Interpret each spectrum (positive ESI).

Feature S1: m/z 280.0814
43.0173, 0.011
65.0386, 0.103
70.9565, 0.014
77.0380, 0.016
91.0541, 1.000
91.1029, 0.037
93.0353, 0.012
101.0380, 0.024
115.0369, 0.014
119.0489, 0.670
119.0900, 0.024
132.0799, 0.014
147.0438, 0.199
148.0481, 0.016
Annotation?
The ion is C13H14NO6+. Likely class: Carboxylic acids and derivatives. RT 70 s.
Assigned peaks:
  m/z 65.0386 C5H5+
  m/z 91.0541 C7H7+
  m/z 119.0489 C8H7O+
  m/z 147.0438 C9H7O2+

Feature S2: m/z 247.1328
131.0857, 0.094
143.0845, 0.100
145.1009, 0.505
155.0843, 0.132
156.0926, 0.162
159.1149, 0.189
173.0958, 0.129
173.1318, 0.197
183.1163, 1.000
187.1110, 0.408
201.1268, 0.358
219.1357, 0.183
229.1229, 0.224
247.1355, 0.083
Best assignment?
The ion is C15H19O3+. RT 62 s.
Assigned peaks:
  m/z 131.0857 C10H11+
  m/z 143.0845 C11H11+
  m/z 145.1009 C11H13+
  m/z 155.0843 C12H11+
  m/z 156.0926 C12H12+•
  m/z 173.0958 C12H13O+
  m/z 173.1318 C13H17+
  m/z 183.1163 C14H15+
  m/z 187.1110 C13H15O+
  m/z 201.1268 C14H17O+
  m/z 219.1357 C14H19O2+
  m/z 229.1229 C15H17O2+

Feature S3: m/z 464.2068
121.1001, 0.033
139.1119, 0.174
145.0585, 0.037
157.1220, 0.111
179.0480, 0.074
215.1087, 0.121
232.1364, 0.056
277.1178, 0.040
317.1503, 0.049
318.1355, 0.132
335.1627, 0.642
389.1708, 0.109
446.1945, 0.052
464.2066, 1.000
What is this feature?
Likely formula C19H33N3O8S ([M+H]+, ion C19H34N3O8S+). Likely class: Carboxylic acids and derivatives. RT 82 s.
Assigned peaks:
  m/z 121.1001 C9H13+
  m/z 139.1119 C9H15O+
  m/z 157.1220 C9H17O2+
  m/z 215.1087 C11H19O2S+
  m/z 232.1364 C11H22NO2S+
  m/z 318.1355 C14H24NO5S+
  m/z 335.1627 C14H27N2O5S+
  m/z 389.1708 C17H29N2O6S+
  m/z 446.1945 C19H32N3O7S+
  m/z 464.2066 precursor

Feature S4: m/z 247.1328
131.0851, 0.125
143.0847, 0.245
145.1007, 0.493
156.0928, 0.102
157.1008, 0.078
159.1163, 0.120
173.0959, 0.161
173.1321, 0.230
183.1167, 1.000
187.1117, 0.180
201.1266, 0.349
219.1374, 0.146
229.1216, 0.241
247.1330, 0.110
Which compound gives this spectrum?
The ion is C15H19O3+. RT 58 s.
Assigned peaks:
  m/z 131.0851 C10H11+
  m/z 143.0847 C11H11+
  m/z 145.1007 C11H13+
  m/z 156.0928 C12H12+•
  m/z 157.1008 C12H13+
  m/z 159.1163 C12H15+
  m/z 173.0959 C12H13O+
  m/z 173.1321 C13H17+
  m/z 183.1167 C14H15+
  m/z 187.1117 C13H15O+
  m/z 201.1266 C14H17O+
  m/z 219.1374 C14H19O2+
  m/z 229.1216 C15H17O2+
  m/z 247.1330 precursor

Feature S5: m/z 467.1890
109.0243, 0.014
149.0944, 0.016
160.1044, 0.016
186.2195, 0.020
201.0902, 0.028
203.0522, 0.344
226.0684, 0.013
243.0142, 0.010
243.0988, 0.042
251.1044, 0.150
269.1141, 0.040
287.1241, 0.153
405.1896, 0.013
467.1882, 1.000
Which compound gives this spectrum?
Likely formula C21H32O10 ([M+Na]+, ion C21H32NaO10+). RT 56 s.
Assigned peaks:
  m/z 149.0944 C10H13O+
  m/z 201.0902 C13H13O2+
  m/z 203.0522 C6H12NaO6+
  m/z 269.1141 C15H18NaO3+
  m/z 287.1241 C15H20NaO4+
  m/z 467.1882 precursor

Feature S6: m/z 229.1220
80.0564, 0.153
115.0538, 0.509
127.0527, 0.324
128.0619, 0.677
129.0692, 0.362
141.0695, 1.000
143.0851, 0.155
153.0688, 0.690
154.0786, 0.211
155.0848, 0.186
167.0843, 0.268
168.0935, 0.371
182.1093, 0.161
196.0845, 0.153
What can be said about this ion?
The ion is C15H17O2+. Co-elutes with S4, which gives this ion as a fragment: possibly formed in the source. RT 58 s.
Assigned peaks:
  m/z 115.0538 C9H7+
  m/z 127.0527 C10H7+
  m/z 128.0619 C10H8+•
  m/z 129.0692 C10H9+
  m/z 141.0695 C11H9+
  m/z 143.0851 C11H11+
  m/z 153.0688 C12H9+
  m/z 155.0848 C12H11+
  m/z 167.0843 C13H11+
  m/z 168.0935 C13H12+•
  m/z 182.1093 C14H14+•

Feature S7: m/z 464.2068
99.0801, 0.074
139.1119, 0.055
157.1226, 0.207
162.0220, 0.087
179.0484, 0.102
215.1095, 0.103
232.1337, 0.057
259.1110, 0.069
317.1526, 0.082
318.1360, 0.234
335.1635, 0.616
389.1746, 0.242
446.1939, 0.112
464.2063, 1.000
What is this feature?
Likely formula C19H33N3O8S ([M+H]+, ion C19H34N3O8S+). Likely class: Carboxylic acids and derivatives. RT 81 s.
Assigned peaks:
  m/z 99.0801 C6H11O+
  m/z 139.1119 C9H15O+
  m/z 157.1226 C9H17O2+
  m/z 162.0220 C5H8NO3S+
  m/z 215.1095 C11H19O2S+
  m/z 232.1337 C14H18NO2+
  m/z 317.1526 C14H25N2O4S+
  m/z 318.1360 C14H24NO5S+
  m/z 335.1635 C14H27N2O5S+
  m/z 389.1746 C17H29N2O6S+
  m/z 446.1939 C19H32N3O7S+
  m/z 464.2063 precursor

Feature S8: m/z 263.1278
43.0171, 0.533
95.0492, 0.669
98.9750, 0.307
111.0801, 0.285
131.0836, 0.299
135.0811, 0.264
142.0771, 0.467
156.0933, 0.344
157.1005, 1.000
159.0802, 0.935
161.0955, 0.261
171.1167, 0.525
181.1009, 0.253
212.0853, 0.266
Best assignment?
Likely formula C15H18O4 ([M+H]+, ion C15H19O4+). RT 65 s.
Possible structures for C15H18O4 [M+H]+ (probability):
  Helenalin, C=C1C(=O)OC2CC(C)C3C=CC(=O)C3(C)C(O)C12 (0.14)
  something else (0.86)
Assigned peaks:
  m/z 43.0171 C2H3O+
  m/z 95.0492 C6H7O+
  m/z 111.0801 C7H11O+
  m/z 135.0811 C9H11O+
  m/z 142.0771 C11H10+•
  m/z 156.0933 C12H12+•
  m/z 157.1005 C12H13+
  m/z 159.0802 C11H11O+
  m/z 161.0955 C11H13O+
  m/z 171.1167 C13H15+
  m/z 181.1009 C14H13+

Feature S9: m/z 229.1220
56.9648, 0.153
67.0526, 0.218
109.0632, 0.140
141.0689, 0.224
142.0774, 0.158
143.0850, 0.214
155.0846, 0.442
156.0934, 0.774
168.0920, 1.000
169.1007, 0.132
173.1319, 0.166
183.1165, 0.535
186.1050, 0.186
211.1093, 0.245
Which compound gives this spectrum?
The ion is C15H17O2+. RT 55 s.
Assigned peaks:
  m/z 109.0632 C7H9O+
  m/z 141.0689 C11H9+
  m/z 142.0774 C11H10+•
  m/z 143.0850 C11H11+
  m/z 155.0846 C12H11+
  m/z 156.0934 C12H12+•
  m/z 168.0920 C13H12+•
  m/z 169.1007 C13H13+
  m/z 173.1319 C13H17+
  m/z 183.1165 C14H15+
  m/z 211.1093 C15H15O+

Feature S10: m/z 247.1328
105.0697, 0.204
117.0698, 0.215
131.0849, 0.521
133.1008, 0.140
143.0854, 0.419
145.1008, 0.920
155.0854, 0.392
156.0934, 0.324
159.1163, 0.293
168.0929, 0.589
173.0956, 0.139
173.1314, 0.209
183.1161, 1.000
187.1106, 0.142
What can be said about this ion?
The ion is C15H19O3+. RT 58 s.
Assigned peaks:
  m/z 105.0697 C8H9+
  m/z 117.0698 C9H9+
  m/z 131.0849 C10H11+
  m/z 133.1008 C10H13+
  m/z 143.0854 C11H11+
  m/z 145.1008 C11H13+
  m/z 155.0854 C12H11+
  m/z 156.0934 C12H12+•
  m/z 159.1163 C12H15+
  m/z 168.0929 C13H12+•
  m/z 173.0956 C12H13O+
  m/z 173.1314 C13H17+
  m/z 183.1161 C14H15+
  m/z 187.1106 C13H15O+

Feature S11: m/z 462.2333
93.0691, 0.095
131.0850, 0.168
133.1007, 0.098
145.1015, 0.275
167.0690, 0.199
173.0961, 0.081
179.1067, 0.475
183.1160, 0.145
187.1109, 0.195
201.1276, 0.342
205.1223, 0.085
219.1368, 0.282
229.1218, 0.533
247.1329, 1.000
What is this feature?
Likely formula C21H32O10 ([M+NH4]+, ion C21H36NO10+). RT 59 s.
Assigned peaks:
  m/z 93.0691 C7H9+
  m/z 131.0850 C10H11+
  m/z 133.1007 C10H13+
  m/z 145.1015 C11H13+
  m/z 167.0690 C9H11O3+
  m/z 173.0961 C12H13O+
  m/z 179.1067 C11H15O2+
  m/z 183.1160 C14H15+
  m/z 187.1109 C13H15O+
  m/z 201.1276 C14H17O+
  m/z 205.1223 C13H17O2+
  m/z 219.1368 C14H19O2+
  m/z 229.1218 C15H17O2+
  m/z 247.1329 C15H19O3+

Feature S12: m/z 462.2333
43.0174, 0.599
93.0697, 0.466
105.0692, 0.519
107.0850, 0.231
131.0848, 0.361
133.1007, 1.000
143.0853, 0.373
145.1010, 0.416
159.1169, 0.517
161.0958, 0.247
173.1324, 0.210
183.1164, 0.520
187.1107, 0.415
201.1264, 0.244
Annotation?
Likely formula C21H32O10 ([M+NH4]+, ion C21H36NO10+). RT 56 s.
Assigned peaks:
  m/z 43.0174 C2H3O+
  m/z 93.0697 C7H9+
  m/z 105.0692 C8H9+
  m/z 107.0850 C8H11+
  m/z 131.0848 C10H11+
  m/z 133.1007 C10H13+
  m/z 143.0853 C11H11+
  m/z 145.1010 C11H13+
  m/z 159.1169 C12H15+
  m/z 161.0958 C11H13O+
  m/z 173.1324 C13H17+
  m/z 183.1164 C14H15+
  m/z 187.1107 C13H15O+
  m/z 201.1264 C14H17O+

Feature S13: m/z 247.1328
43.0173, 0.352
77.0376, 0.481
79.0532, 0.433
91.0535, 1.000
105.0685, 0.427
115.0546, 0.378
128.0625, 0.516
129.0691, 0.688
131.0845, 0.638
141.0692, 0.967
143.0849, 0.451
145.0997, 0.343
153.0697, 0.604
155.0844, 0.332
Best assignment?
The ion is C15H19O3+. RT 62 s.
Assigned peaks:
  m/z 43.0173 C2H3O+
  m/z 77.0376 C6H5+
  m/z 79.0532 C6H7+
  m/z 91.0535 C7H7+
  m/z 105.0685 C8H9+
  m/z 115.0546 C9H7+
  m/z 128.0625 C10H8+•
  m/z 129.0691 C10H9+
  m/z 131.0845 C10H11+
  m/z 141.0692 C11H9+
  m/z 143.0849 C11H11+
  m/z 145.0997 C11H13+
  m/z 153.0697 C12H9+
  m/z 155.0844 C12H11+

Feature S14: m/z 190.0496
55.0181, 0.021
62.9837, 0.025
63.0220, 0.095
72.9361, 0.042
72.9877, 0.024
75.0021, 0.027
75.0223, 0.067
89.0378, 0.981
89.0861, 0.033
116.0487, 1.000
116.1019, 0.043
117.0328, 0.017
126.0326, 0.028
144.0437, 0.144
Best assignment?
[M+H]+, C10H7NO3, O=C(O)c1cc(=O)c2ccccc2[nH]1, Kynurenic acid [level 2]. Belongs to Organoheterocyclic compounds / Quinolines and derivatives. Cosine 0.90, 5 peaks. RT 65 s.
Assigned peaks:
  m/z 63.0220 C5H3+
  m/z 89.0378 C7H5+
  m/z 116.0487 C8H6N+
  m/z 144.0437 C9H6NO+

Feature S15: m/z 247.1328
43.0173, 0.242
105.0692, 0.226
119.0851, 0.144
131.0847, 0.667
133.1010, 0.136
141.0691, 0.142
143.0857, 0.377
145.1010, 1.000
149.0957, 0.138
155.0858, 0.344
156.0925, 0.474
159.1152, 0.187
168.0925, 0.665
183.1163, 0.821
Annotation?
The ion is C15H19O3+. RT 60 s.
Assigned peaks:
  m/z 43.0173 C2H3O+
  m/z 105.0692 C8H9+
  m/z 119.0851 C9H11+
  m/z 131.0847 C10H11+
  m/z 133.1010 C10H13+
  m/z 141.0691 C11H9+
  m/z 143.0857 C11H11+
  m/z 145.1010 C11H13+
  m/z 149.0957 C10H13O+
  m/z 155.0858 C12H11+
  m/z 156.0925 C12H12+•
  m/z 159.1152 C12H15+
  m/z 168.0925 C13H12+•
  m/z 183.1163 C14H15+

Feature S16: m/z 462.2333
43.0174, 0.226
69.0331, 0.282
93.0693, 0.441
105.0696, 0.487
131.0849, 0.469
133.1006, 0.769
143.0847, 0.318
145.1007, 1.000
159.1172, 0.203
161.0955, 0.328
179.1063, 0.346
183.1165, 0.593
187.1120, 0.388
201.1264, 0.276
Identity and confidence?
Likely formula C21H32O10 ([M+NH4]+, ion C21H36NO10+). RT 59 s.
Assigned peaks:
  m/z 43.0174 C2H3O+
  m/z 69.0331 C4H5O+
  m/z 93.0693 C7H9+
  m/z 105.0696 C8H9+
  m/z 131.0849 C10H11+
  m/z 133.1006 C10H13+
  m/z 143.0847 C11H11+
  m/z 145.1007 C11H13+
  m/z 159.1172 C12H15+
  m/z 161.0955 C11H13O+
  m/z 179.1063 C11H15O2+
  m/z 183.1165 C14H15+
  m/z 187.1120 C13H15O+
  m/z 201.1264 C14H17O+

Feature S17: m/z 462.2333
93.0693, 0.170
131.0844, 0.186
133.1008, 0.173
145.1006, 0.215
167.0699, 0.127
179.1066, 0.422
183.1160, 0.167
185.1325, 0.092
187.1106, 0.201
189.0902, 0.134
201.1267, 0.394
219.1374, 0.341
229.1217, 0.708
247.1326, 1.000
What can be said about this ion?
Likely formula C21H32O10 ([M+NH4]+, ion C21H36NO10+). RT 56 s.
Assigned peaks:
  m/z 93.0693 C7H9+
  m/z 131.0844 C10H11+
  m/z 133.1008 C10H13+
  m/z 145.1006 C11H13+
  m/z 167.0699 C9H11O3+
  m/z 179.1066 C11H15O2+
  m/z 183.1160 C14H15+
  m/z 185.1325 C14H17+
  m/z 187.1106 C13H15O+
  m/z 189.0902 C12H13O2+
  m/z 201.1267 C14H17O+
  m/z 219.1374 C14H19O2+
  m/z 229.1217 C15H17O2+
  m/z 247.1326 C15H19O3+

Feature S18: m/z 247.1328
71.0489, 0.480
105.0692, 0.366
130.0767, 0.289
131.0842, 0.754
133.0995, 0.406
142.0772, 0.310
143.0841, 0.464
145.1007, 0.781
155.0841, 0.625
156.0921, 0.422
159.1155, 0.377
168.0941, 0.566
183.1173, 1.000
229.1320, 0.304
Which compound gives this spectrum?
The ion is C15H19O3+. RT 62 s.
Assigned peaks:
  m/z 71.0489 C4H7O+
  m/z 105.0692 C8H9+
  m/z 130.0767 C10H10+•
  m/z 131.0842 C10H11+
  m/z 133.0995 C10H13+
  m/z 142.0772 C11H10+•
  m/z 143.0841 C11H11+
  m/z 145.1007 C11H13+
  m/z 155.0841 C12H11+
  m/z 156.0921 C12H12+•
  m/z 159.1155 C12H15+
  m/z 183.1173 C14H15+

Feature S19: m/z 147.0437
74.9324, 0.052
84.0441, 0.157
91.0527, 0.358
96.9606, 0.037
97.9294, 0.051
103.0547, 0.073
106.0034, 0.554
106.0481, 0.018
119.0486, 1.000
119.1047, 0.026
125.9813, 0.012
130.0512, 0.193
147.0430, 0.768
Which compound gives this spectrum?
The ion is C9H7O2+. RT 73 s.
Assigned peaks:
  m/z 91.0527 C7H7+
  m/z 103.0547 C8H7+
  m/z 119.0486 C8H7O+
  m/z 147.0430 precursor

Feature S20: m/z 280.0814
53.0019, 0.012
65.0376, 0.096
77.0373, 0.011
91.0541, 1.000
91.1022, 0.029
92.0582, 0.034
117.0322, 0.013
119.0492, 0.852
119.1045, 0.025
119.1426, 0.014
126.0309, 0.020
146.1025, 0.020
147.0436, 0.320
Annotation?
The ion is C13H14NO6+. Likely class: Carboxylic acids and derivatives. RT 69 s.
Assigned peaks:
  m/z 65.0376 C5H5+
  m/z 91.0541 C7H7+
  m/z 119.0492 C8H7O+
  m/z 147.0436 C9H7O2+

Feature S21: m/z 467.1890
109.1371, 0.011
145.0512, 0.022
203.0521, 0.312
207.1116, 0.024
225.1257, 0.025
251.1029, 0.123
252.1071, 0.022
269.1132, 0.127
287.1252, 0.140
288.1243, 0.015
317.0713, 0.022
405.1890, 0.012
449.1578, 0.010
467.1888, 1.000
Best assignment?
Likely formula C21H32O10 ([M+Na]+, ion C21H32NaO10+). RT 61 s.
Assigned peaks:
  m/z 203.0521 C6H12NaO6+
  m/z 269.1132 C15H18NaO3+
  m/z 287.1252 C15H20NaO4+
  m/z 405.1890 C20H30NaO7+
  m/z 467.1888 precursor

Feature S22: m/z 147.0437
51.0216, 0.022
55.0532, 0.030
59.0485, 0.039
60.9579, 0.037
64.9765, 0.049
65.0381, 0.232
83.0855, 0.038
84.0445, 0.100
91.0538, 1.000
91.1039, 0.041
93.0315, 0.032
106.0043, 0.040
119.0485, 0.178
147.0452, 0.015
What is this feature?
The ion is C9H7O2+. RT 79 s.
Assigned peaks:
  m/z 65.0381 C5H5+
  m/z 91.0538 C7H7+
  m/z 119.0485 C8H7O+
  m/z 147.0452 precursor

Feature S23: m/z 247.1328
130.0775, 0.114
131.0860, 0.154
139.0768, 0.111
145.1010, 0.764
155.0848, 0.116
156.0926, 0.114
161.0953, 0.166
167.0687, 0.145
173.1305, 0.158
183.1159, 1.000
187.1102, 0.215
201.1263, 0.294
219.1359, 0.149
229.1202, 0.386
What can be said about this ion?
The ion is C15H19O3+. RT 64 s.
Assigned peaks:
  m/z 130.0775 C10H10+•
  m/z 131.0860 C10H11+
  m/z 145.1010 C11H13+
  m/z 155.0848 C12H11+
  m/z 156.0926 C12H12+•
  m/z 161.0953 C11H13O+
  m/z 167.0687 C9H11O3+
  m/z 173.1305 C13H17+
  m/z 183.1159 C14H15+
  m/z 187.1102 C13H15O+
  m/z 201.1263 C14H17O+
  m/z 219.1359 C14H19O2+
  m/z 229.1202 C15H17O2+

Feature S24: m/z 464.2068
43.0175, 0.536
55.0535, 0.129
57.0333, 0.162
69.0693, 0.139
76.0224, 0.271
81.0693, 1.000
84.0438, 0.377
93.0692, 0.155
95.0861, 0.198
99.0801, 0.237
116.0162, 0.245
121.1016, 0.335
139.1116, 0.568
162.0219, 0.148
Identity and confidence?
Likely formula C19H33N3O8S ([M+H]+, ion C19H34N3O8S+). Likely class: Carboxylic acids and derivatives. RT 81 s.
Assigned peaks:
  m/z 43.0175 C2H3O+
  m/z 55.0535 C4H7+
  m/z 57.0333 C3H5O+
  m/z 69.0693 C5H9+
  m/z 76.0224 C2H6NS+
  m/z 81.0693 C6H9+
  m/z 84.0438 C4H6NO+
  m/z 93.0692 C7H9+
  m/z 95.0861 C7H11+
  m/z 99.0801 C6H11O+
  m/z 116.0162 C4H6NOS+
  m/z 121.1016 C9H13+
  m/z 139.1116 C9H15O+
  m/z 162.0219 C5H8NO3S+

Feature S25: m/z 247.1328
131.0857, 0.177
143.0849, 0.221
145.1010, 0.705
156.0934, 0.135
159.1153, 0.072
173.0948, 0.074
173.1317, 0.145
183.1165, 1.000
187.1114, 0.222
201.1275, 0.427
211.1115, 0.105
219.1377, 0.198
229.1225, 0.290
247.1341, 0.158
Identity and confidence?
The ion is C15H19O3+. RT 60 s.
Assigned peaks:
  m/z 131.0857 C10H11+
  m/z 143.0849 C11H11+
  m/z 145.1010 C11H13+
  m/z 156.0934 C12H12+•
  m/z 159.1153 C12H15+
  m/z 173.0948 C12H13O+
  m/z 173.1317 C13H17+
  m/z 183.1165 C14H15+
  m/z 187.1114 C13H15O+
  m/z 201.1275 C14H17O+
  m/z 211.1115 C15H15O+
  m/z 219.1377 C14H19O2+
  m/z 229.1225 C15H17O2+
  m/z 247.1341 precursor

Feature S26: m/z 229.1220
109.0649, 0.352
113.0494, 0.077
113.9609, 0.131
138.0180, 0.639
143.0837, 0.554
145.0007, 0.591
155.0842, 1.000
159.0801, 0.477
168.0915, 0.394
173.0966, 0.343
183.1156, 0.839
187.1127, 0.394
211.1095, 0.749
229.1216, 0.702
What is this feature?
The ion is C15H17O2+. RT 63 s.
Assigned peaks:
  m/z 109.0649 C7H9O+
  m/z 143.0837 C11H11+
  m/z 155.0842 C12H11+
  m/z 159.0801 C11H11O+
  m/z 168.0915 C13H12+•
  m/z 173.0966 C12H13O+
  m/z 183.1156 C14H15+
  m/z 211.1095 C15H15O+
  m/z 229.1216 precursor

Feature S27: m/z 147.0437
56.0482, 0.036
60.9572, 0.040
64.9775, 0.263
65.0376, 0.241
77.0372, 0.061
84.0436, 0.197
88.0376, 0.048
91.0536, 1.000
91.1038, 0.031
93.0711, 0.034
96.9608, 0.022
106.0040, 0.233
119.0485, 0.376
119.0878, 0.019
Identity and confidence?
The ion is C9H7O2+. RT 73 s.
Assigned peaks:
  m/z 65.0376 C5H5+
  m/z 77.0372 C6H5+
  m/z 91.0536 C7H7+
  m/z 119.0485 C8H7O+

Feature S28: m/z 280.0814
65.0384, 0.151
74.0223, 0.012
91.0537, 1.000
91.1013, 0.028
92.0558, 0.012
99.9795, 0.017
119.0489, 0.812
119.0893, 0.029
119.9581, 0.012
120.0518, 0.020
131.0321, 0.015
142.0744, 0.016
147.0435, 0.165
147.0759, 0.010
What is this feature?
The ion is C13H14NO6+. Likely class: Carboxylic acids and derivatives. RT 74 s.
Assigned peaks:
  m/z 65.0384 C5H5+
  m/z 91.0537 C7H7+
  m/z 119.0489 C8H7O+
  m/z 147.0435 C9H7O2+

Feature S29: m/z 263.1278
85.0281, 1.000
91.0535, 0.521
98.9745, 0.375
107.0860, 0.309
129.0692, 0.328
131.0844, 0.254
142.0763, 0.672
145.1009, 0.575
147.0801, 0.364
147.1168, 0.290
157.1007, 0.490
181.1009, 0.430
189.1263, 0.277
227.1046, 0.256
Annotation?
The ion is C15H19O4+. RT 76 s.
Assigned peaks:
  m/z 85.0281 C4H5O2+
  m/z 91.0535 C7H7+
  m/z 107.0860 C8H11+
  m/z 129.0692 C10H9+
  m/z 131.0844 C10H11+
  m/z 142.0763 C11H10+•
  m/z 145.1009 C11H13+
  m/z 147.0801 C10H11O+
  m/z 147.1168 C11H15+
  m/z 157.1007 C12H13+
  m/z 181.1009 C14H13+
  m/z 189.1263 C13H17O+
  m/z 227.1046 C15H15O2+

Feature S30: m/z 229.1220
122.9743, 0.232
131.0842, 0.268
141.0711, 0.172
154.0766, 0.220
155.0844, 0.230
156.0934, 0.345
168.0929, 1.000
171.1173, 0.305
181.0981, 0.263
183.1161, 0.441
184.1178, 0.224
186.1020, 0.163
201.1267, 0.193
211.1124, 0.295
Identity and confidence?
The ion is C15H17O2+. RT 60 s.
Assigned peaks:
  m/z 131.0842 C10H11+
  m/z 154.0766 C12H10+•
  m/z 155.0844 C12H11+
  m/z 156.0934 C12H12+•
  m/z 168.0929 C13H12+•
  m/z 171.1173 C13H15+
  m/z 183.1161 C14H15+
  m/z 186.1020 C13H14O+•
  m/z 201.1267 C14H17O+
  m/z 211.1124 C15H15O+

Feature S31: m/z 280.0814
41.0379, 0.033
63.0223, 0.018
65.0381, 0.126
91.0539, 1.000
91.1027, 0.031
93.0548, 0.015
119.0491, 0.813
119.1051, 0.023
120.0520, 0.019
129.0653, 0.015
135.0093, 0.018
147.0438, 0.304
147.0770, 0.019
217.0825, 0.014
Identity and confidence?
The ion is C13H14NO6+. Likely class: Carboxylic acids and derivatives. RT 80 s.
Assigned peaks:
  m/z 65.0381 C5H5+
  m/z 91.0539 C7H7+
  m/z 119.0491 C8H7O+
  m/z 147.0438 C9H7O2+

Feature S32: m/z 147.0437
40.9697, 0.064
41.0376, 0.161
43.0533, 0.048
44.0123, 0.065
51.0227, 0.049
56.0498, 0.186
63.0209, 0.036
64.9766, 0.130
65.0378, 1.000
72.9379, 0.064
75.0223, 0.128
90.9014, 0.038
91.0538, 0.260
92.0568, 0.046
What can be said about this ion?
The ion is C9H7O2+. RT 79 s.
Assigned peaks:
  m/z 51.0227 C4H3+
  m/z 65.0378 C5H5+
  m/z 91.0538 C7H7+

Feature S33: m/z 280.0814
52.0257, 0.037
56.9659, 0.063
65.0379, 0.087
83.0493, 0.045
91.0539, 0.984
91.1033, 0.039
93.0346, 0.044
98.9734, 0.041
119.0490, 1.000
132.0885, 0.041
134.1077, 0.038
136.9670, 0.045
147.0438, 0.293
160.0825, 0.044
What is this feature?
The ion is C13H14NO6+. Likely class: Carboxylic acids and derivatives. RT 75 s.
Assigned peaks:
  m/z 65.0379 C5H5+
  m/z 83.0493 C5H7O+
  m/z 91.0539 C7H7+
  m/z 119.0490 C8H7O+
  m/z 147.0438 C9H7O2+

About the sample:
Sample origin: Thapsia garganica
Preparation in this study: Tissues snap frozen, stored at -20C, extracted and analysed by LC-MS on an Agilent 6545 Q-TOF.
Project: Thapsia Chemical Defense
Accession: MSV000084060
